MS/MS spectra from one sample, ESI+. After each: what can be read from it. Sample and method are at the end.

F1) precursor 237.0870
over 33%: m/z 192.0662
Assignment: No confident match or formula. CE 30.

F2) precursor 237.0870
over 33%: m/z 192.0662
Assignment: No annotation. CE 30.

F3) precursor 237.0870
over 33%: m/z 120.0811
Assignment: Unassigned. CE 30.

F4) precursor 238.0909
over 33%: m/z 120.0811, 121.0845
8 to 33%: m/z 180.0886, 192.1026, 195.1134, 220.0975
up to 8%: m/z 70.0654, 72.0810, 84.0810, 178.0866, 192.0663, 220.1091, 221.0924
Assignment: No annotation. CE 30.

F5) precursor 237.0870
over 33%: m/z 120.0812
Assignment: No confident match or formula. CE 30.

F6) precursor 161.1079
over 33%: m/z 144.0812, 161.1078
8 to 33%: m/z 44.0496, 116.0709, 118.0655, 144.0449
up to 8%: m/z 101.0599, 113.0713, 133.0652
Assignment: Likely formula C10H12N2 ([M+H]+, ion C10H13N2+). CE 20.
Peak assignments: 44.0496 C2H6N+ (loss of C8H7N); 118.0655 C8H8N+ (loss of C2H5N); 144.0812 C10H10N+ (loss of NH3); 161.1078 C10H13N2+ precursor
Candidates for C10H12N2 [M+H]+, with the chance of each: 22% Tryptamine, NCCc1c[nH]c2ccccc12; 5% tolazoline, c1ccc(CC2=NCCN2)cc1; 73% other

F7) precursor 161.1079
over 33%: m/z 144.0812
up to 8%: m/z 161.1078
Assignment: Likely formula C10H12N2 ([M+H]+, ion C10H13N2+). CE 20.
Peak assignments: 144.0812 C10H10N+ (loss of NH3); 161.1078 C10H13N2+ precursor
Candidates for C10H12N2 [M+H]+, with the chance of each: 13% Tryptamine, NCCc1c[nH]c2ccccc12; 6% Anatabine, C1=CCC(c2cccnc2)NC1; 6% 1-(3H-indol-6-yl)ethanamine, CC(N)c1ccc2c(c1)N=CC2; 75% other

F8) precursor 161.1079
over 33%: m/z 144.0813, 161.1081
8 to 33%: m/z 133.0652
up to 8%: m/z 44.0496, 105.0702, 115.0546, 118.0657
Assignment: Likely formula C10H12N2 ([M+H]+, ion C10H13N2+). CE 20.
Peak assignments: 44.0496 C2H6N+ (loss of C8H7N); 105.0702 C8H9+ (loss of C2H4N2); 115.0546 C9H7+ (loss of CH6N2); 118.0657 C8H8N+ (loss of C2H5N); 144.0813 C10H10N+ (loss of NH3); 161.1081 C10H13N2+ precursor
Candidates for C10H12N2 [M+H]+, with the chance of each: 22% Tryptamine, NCCc1c[nH]c2ccccc12; 5% tolazoline, c1ccc(CC2=NCCN2)cc1; 73% other

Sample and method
Instrument: Thermo Orbitrap Exploris 480
Preparation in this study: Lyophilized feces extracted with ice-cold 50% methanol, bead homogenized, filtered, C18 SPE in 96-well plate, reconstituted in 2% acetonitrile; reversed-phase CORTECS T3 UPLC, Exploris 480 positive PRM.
Sample: extract: 50% methanol, C18 solid phase extraction; material: feces; clinical group: ME/CFS patient; chromatography: Reversed phase; CORTECS UPLC T3 (50 x 2.1mm, 1.6um); condition: MECFS
Study: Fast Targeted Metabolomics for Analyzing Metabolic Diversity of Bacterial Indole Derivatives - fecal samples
